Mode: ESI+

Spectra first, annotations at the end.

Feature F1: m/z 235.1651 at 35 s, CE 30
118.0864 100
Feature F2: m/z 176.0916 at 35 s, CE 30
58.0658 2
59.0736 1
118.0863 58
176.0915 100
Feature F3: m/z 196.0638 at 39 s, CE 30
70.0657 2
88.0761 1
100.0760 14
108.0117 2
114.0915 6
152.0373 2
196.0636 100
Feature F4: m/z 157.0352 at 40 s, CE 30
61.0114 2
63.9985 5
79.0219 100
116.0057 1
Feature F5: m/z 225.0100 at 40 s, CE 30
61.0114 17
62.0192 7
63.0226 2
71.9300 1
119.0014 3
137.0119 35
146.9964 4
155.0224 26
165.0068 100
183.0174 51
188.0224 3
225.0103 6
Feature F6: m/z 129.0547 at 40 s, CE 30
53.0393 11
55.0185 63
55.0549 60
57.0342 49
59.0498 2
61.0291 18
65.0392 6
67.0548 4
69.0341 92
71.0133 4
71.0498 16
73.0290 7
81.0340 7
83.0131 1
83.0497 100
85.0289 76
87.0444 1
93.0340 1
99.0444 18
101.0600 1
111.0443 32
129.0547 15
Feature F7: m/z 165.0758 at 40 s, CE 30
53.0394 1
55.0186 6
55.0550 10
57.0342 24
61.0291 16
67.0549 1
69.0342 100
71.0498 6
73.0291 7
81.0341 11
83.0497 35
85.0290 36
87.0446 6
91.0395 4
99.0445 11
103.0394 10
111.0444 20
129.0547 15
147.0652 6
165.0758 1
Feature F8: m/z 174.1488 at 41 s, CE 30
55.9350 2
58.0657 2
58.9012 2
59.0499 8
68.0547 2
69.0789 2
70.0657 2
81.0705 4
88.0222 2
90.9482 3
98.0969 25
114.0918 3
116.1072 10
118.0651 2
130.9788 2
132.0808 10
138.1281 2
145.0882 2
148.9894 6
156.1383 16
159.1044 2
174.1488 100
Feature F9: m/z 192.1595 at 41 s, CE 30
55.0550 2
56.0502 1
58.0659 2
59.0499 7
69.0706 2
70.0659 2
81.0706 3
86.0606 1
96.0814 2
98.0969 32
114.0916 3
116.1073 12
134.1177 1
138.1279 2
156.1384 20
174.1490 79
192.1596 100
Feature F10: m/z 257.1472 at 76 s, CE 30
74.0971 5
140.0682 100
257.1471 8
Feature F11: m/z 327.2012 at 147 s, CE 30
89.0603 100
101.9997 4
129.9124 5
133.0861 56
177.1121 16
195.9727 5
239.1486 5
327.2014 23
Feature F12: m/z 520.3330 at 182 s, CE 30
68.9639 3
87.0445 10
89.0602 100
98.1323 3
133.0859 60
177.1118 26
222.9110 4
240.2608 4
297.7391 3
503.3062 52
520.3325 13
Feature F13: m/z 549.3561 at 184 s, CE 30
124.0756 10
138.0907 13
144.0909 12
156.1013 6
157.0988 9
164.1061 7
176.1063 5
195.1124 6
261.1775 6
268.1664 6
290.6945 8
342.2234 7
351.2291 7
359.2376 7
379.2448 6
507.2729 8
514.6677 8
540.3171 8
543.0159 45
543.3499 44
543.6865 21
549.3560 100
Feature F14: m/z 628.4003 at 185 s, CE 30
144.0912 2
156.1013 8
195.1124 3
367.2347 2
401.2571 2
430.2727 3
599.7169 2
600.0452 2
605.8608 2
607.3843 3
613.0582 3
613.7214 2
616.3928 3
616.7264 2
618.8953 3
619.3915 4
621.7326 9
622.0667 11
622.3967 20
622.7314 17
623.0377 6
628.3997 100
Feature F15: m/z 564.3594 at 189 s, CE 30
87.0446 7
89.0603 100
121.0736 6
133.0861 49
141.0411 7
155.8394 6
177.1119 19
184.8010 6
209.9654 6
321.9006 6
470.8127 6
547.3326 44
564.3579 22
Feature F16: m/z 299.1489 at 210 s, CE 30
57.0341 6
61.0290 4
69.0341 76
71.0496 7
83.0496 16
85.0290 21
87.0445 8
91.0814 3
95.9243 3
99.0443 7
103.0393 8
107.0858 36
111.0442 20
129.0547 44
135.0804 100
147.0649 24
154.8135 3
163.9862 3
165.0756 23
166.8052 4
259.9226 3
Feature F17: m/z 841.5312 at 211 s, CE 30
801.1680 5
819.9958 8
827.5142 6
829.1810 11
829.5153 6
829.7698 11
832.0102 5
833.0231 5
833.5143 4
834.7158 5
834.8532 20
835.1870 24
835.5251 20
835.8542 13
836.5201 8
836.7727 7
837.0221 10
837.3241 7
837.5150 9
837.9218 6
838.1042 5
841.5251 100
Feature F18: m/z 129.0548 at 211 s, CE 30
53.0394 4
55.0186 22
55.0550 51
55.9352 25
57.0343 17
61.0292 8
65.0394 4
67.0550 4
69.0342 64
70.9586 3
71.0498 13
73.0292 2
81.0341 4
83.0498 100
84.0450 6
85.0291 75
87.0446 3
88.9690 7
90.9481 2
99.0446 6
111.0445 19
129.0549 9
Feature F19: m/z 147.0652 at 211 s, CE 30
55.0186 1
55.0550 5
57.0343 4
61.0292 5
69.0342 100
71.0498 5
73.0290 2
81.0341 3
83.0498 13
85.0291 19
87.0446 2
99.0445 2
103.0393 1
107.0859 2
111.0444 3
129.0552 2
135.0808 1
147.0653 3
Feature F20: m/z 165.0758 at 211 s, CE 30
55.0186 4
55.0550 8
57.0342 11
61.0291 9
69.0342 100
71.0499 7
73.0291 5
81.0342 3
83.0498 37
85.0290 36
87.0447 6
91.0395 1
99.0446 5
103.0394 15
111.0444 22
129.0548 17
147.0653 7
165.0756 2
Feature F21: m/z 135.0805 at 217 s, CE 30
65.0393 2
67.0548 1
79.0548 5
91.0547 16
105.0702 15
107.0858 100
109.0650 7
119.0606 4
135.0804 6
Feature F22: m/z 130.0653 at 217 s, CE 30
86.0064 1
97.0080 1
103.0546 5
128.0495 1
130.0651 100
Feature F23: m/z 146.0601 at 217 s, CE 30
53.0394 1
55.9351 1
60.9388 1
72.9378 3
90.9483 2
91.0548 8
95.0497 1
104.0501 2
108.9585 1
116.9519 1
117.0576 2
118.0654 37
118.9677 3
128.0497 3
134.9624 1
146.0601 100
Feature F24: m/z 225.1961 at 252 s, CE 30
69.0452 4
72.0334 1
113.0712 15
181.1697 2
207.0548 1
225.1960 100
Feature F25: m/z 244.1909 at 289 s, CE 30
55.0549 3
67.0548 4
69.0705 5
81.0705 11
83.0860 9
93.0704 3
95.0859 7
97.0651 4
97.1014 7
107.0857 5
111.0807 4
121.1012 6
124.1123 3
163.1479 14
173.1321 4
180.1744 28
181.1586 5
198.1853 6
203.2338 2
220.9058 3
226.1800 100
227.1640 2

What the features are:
F1 (235.1651): Composition C10H23N2O4+; not identified further. Another ion of the same compound would help confirm this.
Peak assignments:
118.0864 C5H12NO2+
F2 (176.0916): C7H14NO4+; most likely C7H13NO4 as [M+H]+. No structure assigned.
Peak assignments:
176.0915 precursor
118.0863 C5H12NO2+ (loss of C2H2O2)
Possible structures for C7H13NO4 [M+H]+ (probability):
methyl (2R)-2-[(2-hydroxyacetyl)amino]butanoate, CCC(NC(=O)CO)C(=O)OC, p=11%
none of these, p=89%
F3 (196.0638): Neutral formula C6H13NO4S ([M+H]+); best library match MES, SMILES O=S(=O)(O)CCN1CCOCC1.
Peak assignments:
196.0636 precursor
152.0373 C4H10NO3S+ (loss of C2H4O)
114.0915 C6H12NO+ (loss of H2O3S)
108.0117 C2H6NO2S+ (loss of C4H8O2)
100.0760 C5H10NO+ methylene-morpholinium
88.0761 C4H10NO+
70.0657 C4H8N+
F4 (157.0352): Composition C4H13O2S2+; not identified further.
Peak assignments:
79.0219 C2H7OS+ (loss of C2H6OS)
F5 (225.0100): Ion formula probably C7H10KN2O2S+.
Peak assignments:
225.0103 precursor
165.0068 C5H6KN2O2+ (loss of C2H4S)
155.0224 C4H8KN2O2+ (loss of C3H2S)
146.9964 C5H4KN2O+ (loss of C2H6OS)
137.0119 C4H6KN2O+ (loss of C3H4OS)
61.0114 C2H5S+
F6 (129.0547): Composition C6H9O3+; not identified further. Possibly formed in the source.
Peak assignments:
129.0547 precursor
111.0443 C6H7O2+ (loss of H2O)
99.0444 C5H7O2+ (loss of CH2O)
85.0289 C4H5O2+ (loss of C2H4O)
83.0497 C5H7O+ (loss of CH2O2)
81.0340 C5H5O+ (loss of CH4O2)
73.0290 C3H5O2+ (loss of C3H4O)
71.0498 C4H7O+ (loss of C2H2O2)
71.0133 C3H3O2+ (loss of C3H6O)
69.0341 C4H5O+ (loss of C2H4O2)
65.0392 C5H5+ (loss of CH2O2 + H2O)
61.0291 C2H5O2+ (loss of C4H4O)
57.0342 C3H5O+ (loss of C3H4O2)
55.0549 C4H7+ (loss of C2H2O3)
55.0185 C3H3O+ (loss of C3H6O2)
53.0393 C4H5+ (loss of C2H4O3)
F7 (165.0758): Composition C6H13O5+; not identified further. Class: Organooxygen compounds.
Peak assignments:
165.0758 precursor
147.0652 C6H11O4+ (loss of H2O)
129.0547 C6H9O3+ (loss of 2 H2O)
111.0444 C6H7O2+ (loss of 3 H2O)
103.0394 C4H7O3+ (loss of C2H6O2)
99.0445 C5H7O2+ (loss of CH6O3)
87.0446 C4H7O2+ (loss of C2H6O3)
85.0290 C4H5O2+ (loss of C2H8O3)
83.0497 C5H7O+ (loss of CH6O4)
81.0341 C5H5O+ (loss of CH8O4)
73.0291 C3H5O2+ (loss of C3H8O3)
71.0498 C4H7O+ (loss of C2H6O4)
69.0342 C4H5O+ (loss of C2H8O4)
61.0291 C2H5O2+
57.0342 C3H5O+
55.0550 C4H7+
55.0186 C3H3O+
F8 (174.1488): Composition C9H20NO2+; not identified further.
Peak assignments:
174.1488 precursor
156.1383 C9H18NO+ (loss of H2O)
138.1281 C9H16N+ (loss of 2 H2O)
116.1072 C6H14NO+ (loss of C3H6O)
114.0918 C6H12NO+ (loss of C3H8O)
98.0969 C6H12N+ (loss of C3H8O2)
81.0705 C6H9+ (loss of C3H11NO2)
70.0657 C4H8N+
59.0499 C3H7O+
58.0657 C3H8N+
Possible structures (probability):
Triisopropanolamine, CC(O)CN(CC(C)O)CC(C)O as [M+H-H2O]+, p=30%
1-(2,5-dimethylmorpholin-4-yl)propan-2-ol, CC(O)CN1CC(C)OCC1C as [M+H]+, p=5%
none of these, p=65%
F9 (192.1595): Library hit: Triisopropanolamine; C9H21NO3; [M+H]+; CC(O)CN(CC(C)O)CC(C)O.
Peak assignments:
192.1596 precursor
174.1490 C9H20NO2+ (loss of H2O)
156.1384 C9H18NO+ (loss of 2 H2O)
138.1279 C9H16N+ (loss of 3 H2O)
116.1073 C6H14NO+ (loss of C3H8O2)
114.0916 C6H12NO+ (loss of C3H10O2)
98.0969 C6H12N+ (loss of C3H10O3)
96.0814 C6H10N+ (loss of C3H12O3)
81.0706 C6H9+
59.0499 C3H7O+
F10 (257.1472): Composition C10H22N2NaO4+; not identified further.
Peak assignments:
257.1471 precursor
140.0682 C5H11NNaO2+
74.0971 C4H12N+
F11 (327.2012): heptaethylene glycol, OCCOCCOCCOCCOCCOCCOCCO; C14H30O8, [M+H]+. No standard was run. Class: Organooxygen compounds.
Peak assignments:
327.2014 precursor
177.1121 C8H17O4+
133.0861 C6H13O3+
89.0603 C4H9O2+
Possible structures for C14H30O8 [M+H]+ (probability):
heptaethylene glycol, OCCOCCOCCOCCOCCOCCOCCO, p=96%
none of these, p=4%
F12 (520.3330): undecaethylene glycol, OCCOCCOCCOCCOCCOCCOCCOCCOCCOCCOCCO; C22H46O12, [M+NH4]+. No standard was run. Class: Organooxygen compounds.
Peak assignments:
520.3325 precursor
177.1118 C8H17O4+
133.0859 C6H13O3+
89.0602 C4H9O2+
87.0445 C4H7O2+
Possible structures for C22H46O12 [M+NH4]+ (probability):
undecaethylene glycol, OCCOCCOCCOCCOCCOCCOCCOCCOCCOCCOCCO, p=94%
none of these, p=6%
F13 (549.3561): Unassigned.
F14 (628.4003): No confident match or formula.
F15 (564.3594): dodecaethylene glycol, OCCOCCOCCOCCOCCOCCOCCOCCOCCOCCOCCOCCO; C24H50O13, [M+NH4]+. No standard was run. Class: Organooxygen compounds.
Peak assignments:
564.3579 precursor
547.3326 C24H51O13+ (loss of NH3)
177.1119 C8H17O4+
133.0861 C6H13O3+
89.0603 C4H9O2+
87.0446 C4H7O2+
Possible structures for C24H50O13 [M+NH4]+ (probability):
dodecaethylene glycol, OCCOCCOCCOCCOCCOCCOCCOCCOCCOCCOCCOCCO, p=94%
none of these, p=6%
F16 (299.1489): C15H23O6+; most likely C15H22O6 as [M+H]+. No structure assigned.
Peak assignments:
165.0756 C6H13O5+
147.0649 C6H11O4+
135.0804 C9H11O+
129.0547 C6H9O3+
111.0442 C6H7O2+
107.0858 C8H11+
103.0393 C4H7O3+
99.0443 C5H7O2+
87.0445 C4H7O2+
85.0290 C4H5O2+
83.0496 C5H7O+
71.0496 C4H7O+
69.0341 C4H5O+
57.0341 C3H5O+
Possible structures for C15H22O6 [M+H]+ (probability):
Cc1ccc(C2OCC(O)C(C(O)C(O)CO)O2)cc1C, p=14%
Cc1ccc(C2OC(CO)C(O)C(C(O)CO)O2)cc1C, p=11%
Cc1ccc(C2OCC(O)C(C(O)C(O)CO)O2)c(C)c1, p=5%
none of these, p=70%
F17 (841.5312): No annotation.
F18 (129.0548): Composition C6H9O3+; not identified further. Possibly formed in the source. Possibly an in-source product of F16.
Peak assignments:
129.0549 precursor
111.0445 C6H7O2+ (loss of H2O)
99.0446 C5H7O2+ (loss of CH2O)
85.0291 C4H5O2+ (loss of C2H4O)
83.0498 C5H7O+ (loss of CH2O2)
71.0498 C4H7O+ (loss of C2H2O2)
69.0342 C4H5O+ (loss of C2H4O2)
61.0292 C2H5O2+ (loss of C4H4O)
57.0343 C3H5O+ (loss of C3H4O2)
55.0550 C4H7+ (loss of C2H2O3)
55.0186 C3H3O+ (loss of C3H6O2)
F19 (147.0652): Composition C6H11O4+; not identified further. Class: Organooxygen compounds. Possibly an in-source product of F16.
Peak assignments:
147.0653 precursor
85.0291 C4H5O2+ (loss of C2H6O2)
83.0498 C5H7O+ (loss of CH2O2 + H2O)
71.0498 C4H7O+ (loss of C2H4O3)
69.0342 C4H5O+ (loss of C2H6O3)
61.0292 C2H5O2+ (loss of C4H6O2)
55.0550 C4H7+ (loss of C2H4O4)
F20 (165.0758): Composition C6H13O5+; not identified further. Class: Organooxygen compounds.
Peak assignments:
165.0756 precursor
147.0653 C6H11O4+ (loss of H2O)
129.0548 C6H9O3+ (loss of 2 H2O)
111.0444 C6H7O2+ (loss of 3 H2O)
103.0394 C4H7O3+ (loss of C2H6O2)
99.0446 C5H7O2+ (loss of CH6O3)
87.0447 C4H7O2+ (loss of C2H6O3)
85.0290 C4H5O2+ (loss of C2H8O3)
83.0498 C5H7O+ (loss of CH6O4)
73.0291 C3H5O2+ (loss of C3H8O3)
71.0499 C4H7O+ (loss of C2H6O4)
69.0342 C4H5O+ (loss of C2H8O4)
61.0291 C2H5O2+
57.0342 C3H5O+
55.0550 C4H7+
55.0186 C3H3O+
F21 (135.0805): Composition C9H11O+; not identified further. Class: Benzene and substituted derivatives.
Peak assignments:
135.0804 precursor
109.0650 C7H9O+ (loss of C2H2)
107.0858 C8H11+ (loss of CO)
105.0702 C8H9+ (loss of CH2O)
91.0547 C7H7+ (loss of C2H4O)
79.0548 C6H7+ (loss of C3H4O)
F22 (130.0653): Composition C9H8N+; not identified further.
Peak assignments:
130.0651 precursor
103.0546 C8H7+ (loss of HCN)
F23 (146.0601): Composition C9H8NO+; not identified further.
Peak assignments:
146.0601 precursor
128.0497 C9H6N+ (loss of H2O)
118.0654 C8H8N+ (loss of CO)
104.0501 C7H6N+ (loss of C2H2O)
91.0548 C7H7+ (loss of C2HNO)
F24 (225.1961): C13H25N2O+; most likely C13H24N2O as [M+H]+. No structure assigned.
Peak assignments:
225.1960 precursor
181.1697 C11H21N2+ (loss of C2H4O)
113.0712 C5H9N2O+
69.0452 C3H5N2+
F25 (244.1909): C13H26NO3+; most likely C13H25NO3 as [M+H]+. No structure assigned. Class: Fatty Acyls.
Peak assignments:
226.1800 C13H24NO2+ (loss of H2O)
198.1853 C12H24NO+ (loss of CH2O2)
181.1586 C12H21O+ (loss of CH5NO2)
180.1744 C12H22N+ (loss of CH2O2 + H2O)
173.1321 C13H17+ (loss of H9NO3)
163.1479 C12H19+ (loss of CH7NO3)
121.1012 C9H13+
111.0807 C7H11O+
107.0857 C8H11+
97.1014 C7H13+
95.0859 C7H11+
83.0860 C6H11+
81.0705 C6H9+
69.0705 C5H9+
67.0548 C5H7+
Possible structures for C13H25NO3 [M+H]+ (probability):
13-amino-13-oxotridecanoic acid, NC(=O)CCCCCCCCCCCC(=O)O (in silico), p=21%
none of these, p=79%
